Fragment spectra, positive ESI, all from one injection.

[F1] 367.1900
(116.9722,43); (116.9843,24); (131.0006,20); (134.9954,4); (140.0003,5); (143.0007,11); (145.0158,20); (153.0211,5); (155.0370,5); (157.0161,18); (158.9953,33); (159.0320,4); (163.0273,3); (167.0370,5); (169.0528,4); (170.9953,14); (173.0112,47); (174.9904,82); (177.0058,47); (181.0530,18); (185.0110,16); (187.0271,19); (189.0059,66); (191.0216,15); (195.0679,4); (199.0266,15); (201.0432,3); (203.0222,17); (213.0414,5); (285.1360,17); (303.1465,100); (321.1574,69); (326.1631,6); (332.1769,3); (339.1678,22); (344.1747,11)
Unknown. RT = 452 s

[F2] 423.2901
(81.0702,17) <C6H9+>; (93.0699,7) <C7H9+>; (95.0495,6) <C6H7O+>; (95.0858,30) <C7H11+>; (97.1015,7) <C7H13+>; (107.0857,21) <C8H11+>; (109.1015,24) <C8H13+>; (121.1015,21) <C9H13+>; (123.1174,9) <C9H15+>; (133.1015,7) <C10H13+>; (135.0810,8) <C9H11O+>; (135.1166,9) <C10H15+>; (147.1171,6) <C11H15+>; (151.0756,100) <C9H11O2+>; (155.0104,5); (159.1170,6) <C12H15+>; (161.1329,7) <C12H17+>; (163.1479,5) <C12H19+>; (165.0921,6) <C10H13O2+>; (175.1124,9) <C12H15O+>; (177.0913,9) <C11H13O2+>; (183.0421,5); (187.1119,5) <C13H15O+>; (189.0912,6) <C12H13O2+>; (189.1282,6) <C13H17O+>; (189.1637,6) <C14H21+>; (191.1070,46) <C12H15O2+>; (203.1075,8) <C13H15O2+>; (205.1224,8) <C13H17O2+>; (215.1061,6) <C14H15O2+>; (217.1227,6) <C14H17O2+>; (257.1565,6); (273.2235,9); (299.2000,6) <C20H27O2+>; (325.2171,7) <C22H29O2+ (C6H10O lost)>; (423.2900,48) <C28H39O3+ precursor>
The ion is C28H39O3+. RT = 454 s

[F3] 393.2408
(57.0704,25) <C4H9+>; (69.0704,6) <C5H9+>; (71.0859,32) <C5H11+>; (81.0700,21) <C6H9+>; (83.0858,18) <C6H11+>; (85.1014,20) <C6H13+>; (95.0856,29) <C7H11+>; (97.1018,7) <C7H13+>; (98.9843,35) <H4O4P+>; (109.1011,21) <C8H13+>; (155.0105,100) <C3H8O5P+>
The ion is C19H38O6P+. Likely class: Glycerophospholipids. RT = 455 s.
Structure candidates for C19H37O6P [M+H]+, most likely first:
CPA(16:0/0:0), CCCCCCCCCCCCCCCC(=O)OCC1COP(=O)(O)O1: 0.30
something else: 0.70

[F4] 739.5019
(69.0703,5) <C5H9+>; (70.0655,3); (74.0605,3); (86.0967,100) <C5H12N+>; (116.0709,27) <C5H10NO2+>; (120.0810,30) <C8H10N+>; (233.1658,4); (261.1597,2); (263.1393,11) <C14H19N2O3+>; (459.3597,11) <C28H47N2O3+>
Likely formula C42H66N4O7 ([M+H]+, ion C42H67N4O7+). RT = 456 s.
Structure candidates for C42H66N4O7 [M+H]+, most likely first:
CCCCCC=CCC=CCCCCCCCC(=O)NC(C(=O)NC(C(=O)NC(Cc1ccccc1)C(=O)N1CCCC1C(=O)O)C(C)CC)C(C)O (in silico): 0.18
something else: 0.82

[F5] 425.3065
(69.8818,4); (81.0702,6) <C6H9+>; (95.0857,10) <C7H11+>; (109.1012,8) <C8H13+>; (121.1013,7) <C9H13+>; (135.0802,4) <C9H11O+>; (151.0758,100) <C9H11O2+>; (152.0796,5); (161.0971,4) <C11H13O+>; (165.0915,6) <C10H13O2+>; (177.0912,17) <C11H13O2+>; (187.0366,7); (191.1068,47) <C12H15O2+>; (203.1061,7) <C13H15O2+>; (205.1225,9) <C13H17O2+>; (231.1378,5) <C15H19O2+>; (239.0898,5); (243.0558,5); (277.0085,5); (425.3063,19) <C28H41O3+ precursor>
The ion is C28H41O3+. RT = 458 s

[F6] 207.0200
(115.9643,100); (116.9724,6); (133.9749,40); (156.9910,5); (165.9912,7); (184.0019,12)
Not annotated. RT = 458 s

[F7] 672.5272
(59.0496,4) <C3H7O+>; (87.0442,9) <C4H7O2+>; (89.0599,100) <C4H9O2+>; (133.0862,60) <C6H13O3+>; (177.1127,16) <C8H17O4+>; (459.2821,5) <C20H43O11+>
Likely formula C34H70O11 ([M+NH4]+, ion C34H74NO11+). RT = 459 s.
Structure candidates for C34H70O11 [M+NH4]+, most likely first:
CCCCCCCCCCCCCCOCCOCCOCCOCCOCCOCCOCCOCCOCCOCCO: 0.28
CCCCCCCCCCCCC(C)OCCOCCOCCOCCOCCOCCOCCOCCOCCOCCO (in silico): 0.05
something else: 0.67

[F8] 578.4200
(57.0704,3); (59.0497,3); (60.0812,3); (86.0965,17) <C5H12N+>; (104.1071,84) <C5H14NO+>; (125.0000,5) <C2H6O4P+>; (145.0856,4); (184.0737,100) <C5H15NO4P+>; (195.8714,4); (265.0453,17); (524.0853,4); (526.1794,4); (578.4194,8) <C30H61NO7P+ precursor>
Lipid: LPC 22:1 (C30H60NO7P, [M+H]+). RT = 460 s

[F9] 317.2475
(55.0545,5) <C4H7+>; (60.9250,6); (61.9355,6); (67.0547,16) <C5H7+>; (81.0701,27) <C6H9+>; (85.1014,6) <C6H13+>; (92.0081,6); (93.0701,9) <C7H9+>; (95.0858,38) <C7H11+>; (98.9842,7); (105.0703,6) <C8H9+>; (107.0856,10) <C8H11+>; (109.1016,12) <C8H13+>; (116.9856,6); (117.9601,8); (121.1016,15) <C9H13+>; (131.0860,9) <C10H11+>; (133.1018,12) <C10H13+>; (135.1176,13) <C10H15+>; (137.1037,7); (145.9837,7); (147.1172,10) <C11H15+>; (159.1174,7) <C12H15+>; (161.1320,9) <C12H17+>; (173.1325,8) <C13H17+>; (175.1484,16) <C13H19+>; (235.1704,8) <C15H23O2+ (C6H10 lost)>; (247.1687,8) <C16H23O2+ (C5H10 lost)>; (317.2475,100) <C21H33O2+ precursor>
The ion is C21H33O2+. RT = 460 s

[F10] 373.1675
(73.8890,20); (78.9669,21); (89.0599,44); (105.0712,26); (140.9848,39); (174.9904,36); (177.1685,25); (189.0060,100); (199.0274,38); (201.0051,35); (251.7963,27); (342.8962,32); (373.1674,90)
Unassigned. RT = 461 s

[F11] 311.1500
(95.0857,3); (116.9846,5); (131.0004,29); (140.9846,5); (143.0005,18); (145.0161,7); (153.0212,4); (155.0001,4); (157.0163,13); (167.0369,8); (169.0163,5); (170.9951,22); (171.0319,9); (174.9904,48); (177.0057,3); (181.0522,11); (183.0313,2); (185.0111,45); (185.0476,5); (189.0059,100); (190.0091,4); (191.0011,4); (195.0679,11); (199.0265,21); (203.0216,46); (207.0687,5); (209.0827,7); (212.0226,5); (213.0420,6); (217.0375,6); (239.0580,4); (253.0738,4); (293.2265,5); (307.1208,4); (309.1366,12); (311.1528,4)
No confident match or formula. RT = 462 s

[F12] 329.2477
(67.0547,13) <C5H7+>; (79.0545,9) <C6H7+>; (81.0702,19) <C6H9+>; (91.0544,11) <C7H7+>; (93.0700,16) <C7H9+>; (95.0857,16) <C7H11+>; (105.0701,10) <C8H9+>; (107.0857,13) <C8H11+>; (109.1014,12) <C8H13+>; (117.0701,9) <C9H9+>; (119.0858,15) <C9H11+>; (121.1014,16) <C9H13+>; (123.1171,7) <C9H15+>; (131.0858,16) <C10H11+>; (133.1014,19) <C10H13+>; (135.0807,5); (135.1170,14) <C10H15+>; (145.1016,13) <C11H13+>; (147.1171,14) <C11H15+>; (149.1328,9) <C11H17+>; (159.1172,12) <C12H15+>; (161.1328,16) <C12H17+>; (163.1484,9) <C12H19+>; (171.1173,5) <C13H15+>; (173.1329,11) <C13H17+>; (175.1484,13) <C13H19+>; (185.1326,5) <C14H17+>; (187.1485,9) <C14H19+>; (189.1640,5) <C14H21+>; (201.1639,9) <C15H21+>; (207.1384,6) <C13H19O2+>; (215.1799,10) <C16H23+>; (269.2264,7); (293.2263,6) <C22H29+ (2 H2O lost)>; (311.2370,9) <C22H31O+ (H2O lost)>; (329.2480,100) <C22H33O2+ precursor>
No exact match. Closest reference: FA 20:4;O ([M+H-H2O]+ 303.2319), shifted by +26.0157 (+C2H2). Ion formula C22H33O2+. Reads as C2H2 more (two carbons and a double bond). Treat the relationship as a lead only. RT = 462 s

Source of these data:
Sample origin: Mus musculus
MS platform: Q Exactive
Method: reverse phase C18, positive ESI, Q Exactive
Material: caecum
Extract: methanol-water (1:1)
Title: ABX 3D Mouse Plates 1-16
